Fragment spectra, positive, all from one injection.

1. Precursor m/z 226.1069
150.091 (100, C9H12NO+), 226.107 (27, C11H16NO4+ precursor), 208.096 (18, C11H14NO3+), 165.088 (16), 167.070 (13, C9H11O3+), 180.101 (10, C10H14NO2+), 168.101 (9, C9H14NO2+), 163.072 (9), 190.085 (7, C11H12NO2+), 126.055 (7, C6H8NO2+)
What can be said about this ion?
Ion C11H16NO4+, likely [M+H]+ of C11H15NO4; structure open. RT = 3.1 min

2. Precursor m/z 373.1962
373.196 (100, C17H29N2O7+ precursor), 345.201 (24, C16H29N2O6+), 225.159 (20, C12H21N2O2+), 253.154 (12, C13H21N2O3+), 218.138 (11, C10H20NO4+), 246.133 (10, C11H20NO5+), 84.081 (8, C5H10N+), 200.128 (8, C10H18NO3+), 72.081 (7, C4H10N+), 228.123 (6, C11H18NO4+)
Annotation?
Ion C17H29N2O7+, likely [M+H]+ of C17H28N2O7; structure open. RT = 3.4 min

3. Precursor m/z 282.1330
178.086 (100, C10H12NO2+), 222.112 (91, C12H16NO3+), 111.080 (57, C7H11O+), 204.102 (45, C12H14NO2+), 238.107 (34, C12H16NO4+), 188.055 (28, C7H10NO5+), 220.096 (26, C12H14NO3+), 126.055 (24, C6H8NO2+), 282.133 (21, C14H20NO5+ precursor), 100.039 (18, C4H6NO2+)
Identity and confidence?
Ion C14H20NO5+, likely [M+H]+ of C14H19NO5; structure open. RT = 3.3 min

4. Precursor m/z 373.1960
373.196 (100, C17H29N2O7+ precursor), 218.138 (54, C10H20NO4+), 225.159 (45, C12H21N2O2+), 253.154 (40, C13H21N2O3+), 345.201 (35, C16H29N2O6+), 246.133 (25, C11H20NO5+), 200.128 (24, C10H18NO3+), 72.081 (23, C4H10N+), 84.081 (18, C5H10N+), 146.081 (16, C6H12NO3+)
Best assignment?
Ion C17H29N2O7+, likely [M+H]+ of C17H28N2O7; structure open. RT = 3.1 min

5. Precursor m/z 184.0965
184.097 (100, C9H14NO3+ precursor), 139.075 (38, C8H11O2+), 125.060 (27, C7H9O2+), 167.070 (22, C9H11O3+), 166.086 (10, C9H12NO2+), 157.086 (4, C8H13O3+), 97.065 (3, C6H9O+), 142.086 (3, C7H12NO2+), 121.065 (3, C8H9O+), 124.076 (3, C7H10NO+)
Annotation?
Ion C9H14NO3+, likely [M+H]+ of C9H13NO3; structure open. RT = 3.4 min.
Candidates for C9H13NO3 [M+H]+, with the chance of each: 3-Aipta, CC(=O)C1=C(O)C(C(C)C)NC1=O, p=15% | none of these, p=85%

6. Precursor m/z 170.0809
170.081 (100, C8H12NO3+ precursor), 153.054 (57, C8H9O3+), 125.060 (37, C7H9O2+), 143.070 (32, C7H11O3+), 152.070 (16, C8H10NO2+), 111.044 (16, C6H7O2+), 102.055 (15, C4H8NO2+), 86.096 (13, C5H12N+), 69.070 (11, C5H9+), 85.028 (8, C4H5O2+)
What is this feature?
Ion formula C8H12NO3+; adduct and structure open. RT = 3.4 min

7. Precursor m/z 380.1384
380.138 (100, C24H18N3O2+ precursor), 132.081 (72, C9H10N+), 91.054 (33, C7H7+), 323.117 (23, C22H15N2O+), 184.097 (10), 196.096 (6), 302.035 (5), 301.031 (4), 133.084 (4), 187.144 (4)
What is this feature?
Level 3: C24H17N3O2 | [M+H]+ | Benzomalvin B or isomer | CN1C(=O)c2ccccc2-n2c(nc3ccccc3c2=O)C1=Cc1ccccc1. RT = 3.3 min

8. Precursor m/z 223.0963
205.085 (100, C12H13O3+), 181.085 (93, C10H13O3+), 223.096 (83, C12H15O4+ precursor), 149.060 (80, C9H9O2+), 111.044 (38, C6H7O2+), 159.969 (37), 149.023 (32, C8H5O3+), 178.122 (31), 187.075 (28, C12H11O2+), 141.958 (24)
What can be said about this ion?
Ion C12H15O4+, likely [M+H]+ of C12H14O4; structure open. RT = 2.9 min

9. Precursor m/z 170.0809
170.081 (100, C8H12NO3+ precursor), 153.054 (57, C8H9O3+), 125.059 (38, C7H9O2+), 143.070 (31, C7H11O3+), 152.070 (15, C8H10NO2+), 111.044 (14, C6H7O2+), 128.070 (8, C6H10NO2+), 83.049 (5, C5H7O+), 107.049 (5, C7H7O+), 89.071 (4)
What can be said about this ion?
Ion formula C8H12NO3+; adduct and structure open. RT = 3.0 min

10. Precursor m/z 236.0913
236.091 (100, C12H14NO4+ precursor), 151.039 (53, C8H7O3+), 217.049 (18), 152.042 (9), 134.096 (8, C9H12N+), 189.054 (7, C11H9O3+), 111.008 (7, C5H3O3+), 217.083 (5), 218.052 (5), 191.106 (5)
Identity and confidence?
Ion formula C12H14NO4+; adduct and structure open. RT = 3.0 min

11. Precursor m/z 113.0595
113.059 (100, C6H9O2+ precursor), 69.033 (63, C4H5O+), 96.081 (9), 67.054 (8, C5H7+), 68.049 (8), 95.049 (8, C6H7O+), 71.049 (7, C4H7O+), 79.054 (6), 69.070 (5, C5H9+), 70.029 (5)
What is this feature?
Ion formula C6H9O2+; adduct and structure open. RT = 3.0 min.
Candidates for C6H10O3 [M+H-H2O]+, with the chance of each: (Hydroxyethyl)methacrylate, C=C(C)C(=O)OCCO, p=14% | none of these, p=86%

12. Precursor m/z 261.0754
217.085 (100, C13H13O3+), 261.075 (73, C14H13O5+ precursor), 243.065 (35, C14H11O4+), 233.080 (34, C13H13O4+), 215.070 (22, C13H11O3+), 187.075 (14, C12H11O2+), 199.075 (7, C13H11O2+), 189.091 (6, C12H13O2+), 218.089 (6)
Best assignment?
Ion formula C14H13O5+; adduct and structure open. Possibly formed in the source. RT = 3.5 min

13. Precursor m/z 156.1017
128.107 (100, C7H14NO+), 156.102 (50, C8H14NO2+ precursor), 83.085 (18, C6H11+), 86.096 (16, C5H12N+), 69.070 (14, C5H9+), 111.080 (7, C7H11O+), 58.065 (6, C3H8N+), 129.110 (5), 97.065 (5, C6H9O+), 85.101 (5, C6H13+)
Which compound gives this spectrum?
Ion formula C8H14NO2+; adduct and structure open. RT = 3.0 min

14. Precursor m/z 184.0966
184.096 (100, C9H14NO3+ precursor), 139.075 (41, C8H11O2+), 125.059 (30, C7H9O2+), 167.070 (24, C9H11O3+), 166.086 (11, C9H12NO2+), 157.086 (5, C8H13O3+), 97.065 (4, C6H9O+), 121.065 (4, C8H9O+), 142.086 (3, C7H12NO2+), 142.050 (3, C6H8NO3+)
Best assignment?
Ion C9H14NO3+, likely [M+H]+ of C9H13NO3; structure open. RT = 3.2 min.
Candidates for C9H13NO3 [M+H]+, with the chance of each: 3-Aipta, CC(=O)C1=C(O)C(C(C)C)NC1=O, p=15% | none of these, p=85%

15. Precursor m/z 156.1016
128.107 (100, C7H14NO+), 156.102 (51, C8H14NO2+ precursor), 86.096 (17, C5H12N+), 83.085 (17, C6H11+), 69.070 (15, C5H9+), 58.065 (8, C3H8N+), 111.080 (7, C7H11O+), 97.065 (6, C6H9O+), 129.110 (5), 85.101 (5, C6H13+)
What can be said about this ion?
Ion formula C8H14NO2+; adduct and structure open. RT = 3.1 min

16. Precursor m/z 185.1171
121.101 (100, C9H13+), 167.106 (60, C10H15O2+), 81.070 (36, C6H9+), 57.070 (30, C4H9+), 185.117 (30, C10H17O3+ precursor), 102.091 (28), 102.055 (25), 149.096 (20, C10H13O+), 93.070 (19, C7H9+), 85.028 (14, C4H5O2+)
What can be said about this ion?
Ion C10H17O3+, likely [M+H]+ of C10H16O3; structure open. RT = 3.0 min

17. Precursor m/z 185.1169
121.101 (100, C9H13+), 167.106 (60, C10H15O2+), 81.070 (36, C6H9+), 149.096 (35, C10H13O+), 185.117 (32, C10H17O3+ precursor), 93.070 (19, C7H9+), 67.054 (13, C5H7+), 123.117 (13, C9H15+), 79.054 (12, C6H7+), 139.111 (10, C9H15O+)
What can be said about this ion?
Ion C10H17O3+, likely [M+H]+ of C10H16O3; structure open. RT = 3.1 min

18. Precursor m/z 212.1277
212.128 (100, C11H18NO3+ precursor), 180.102 (52, C10H14NO2+), 152.107 (12, C9H14NO+), 167.106 (8, C10H15O2+), 156.065 (6, C7H10NO3+), 185.117 (5, C10H17O3+), 181.105 (3), 194.117 (3, C11H16NO2+), 184.133 (3, C10H18NO2+), 127.039 (3, C6H7O3+)
Which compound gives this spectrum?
Ion formula C11H18NO3+; adduct and structure open. RT = 3.2 min

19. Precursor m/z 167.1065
121.101 (100, C9H13+), 93.070 (45, C7H9+), 167.106 (37, C10H15O2+ precursor), 79.054 (37, C6H7+), 123.080 (32, C8H11O+), 84.960 (27), 149.096 (26, C10H13O+), 107.085 (24, C8H11+), 125.059 (21, C7H9O2+), 81.070 (19, C6H9+)
Best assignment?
Level 4: C10H15O2+. Co-elutes with scan 16, which gives this ion as a fragment: possibly formed in the source. RT = 3.0 min

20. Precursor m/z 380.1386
380.138 (100, C24H18N3O2+ precursor), 132.081 (70, C9H10N+), 285.019 (37), 91.054 (36, C7H7+), 323.117 (24, C22H15N2O+), 190.063 (16), 134.060 (8, C8H8NO+), 158.060 (6, C10H8NO+), 192.060 (5), 249.042 (4)
Identity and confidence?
Ion C24H18N3O2+, likely [M+H]+ of C24H17N3O2; structure open. Likely class: Pyrimidodiazepines. RT = 3.1 min.
Candidates for C24H17N3O2 [M+H]+, with the chance of each: Benzomalvin B, CN1C(=O)c2ccccc2-n2c(nc3ccccc3c2=O)C1=Cc1ccccc1, p=34% | none of these, p=66%

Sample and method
Species: Alternaria
Acquired on: Q Exactive
Study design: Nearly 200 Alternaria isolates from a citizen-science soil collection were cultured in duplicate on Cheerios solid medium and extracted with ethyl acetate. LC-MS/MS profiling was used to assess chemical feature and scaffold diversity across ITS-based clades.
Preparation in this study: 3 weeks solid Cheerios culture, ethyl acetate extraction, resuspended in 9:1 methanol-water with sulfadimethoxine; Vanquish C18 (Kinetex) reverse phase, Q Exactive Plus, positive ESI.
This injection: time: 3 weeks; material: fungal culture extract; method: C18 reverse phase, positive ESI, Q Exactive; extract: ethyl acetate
Title: Chemical and Genetic Fungal Diversity
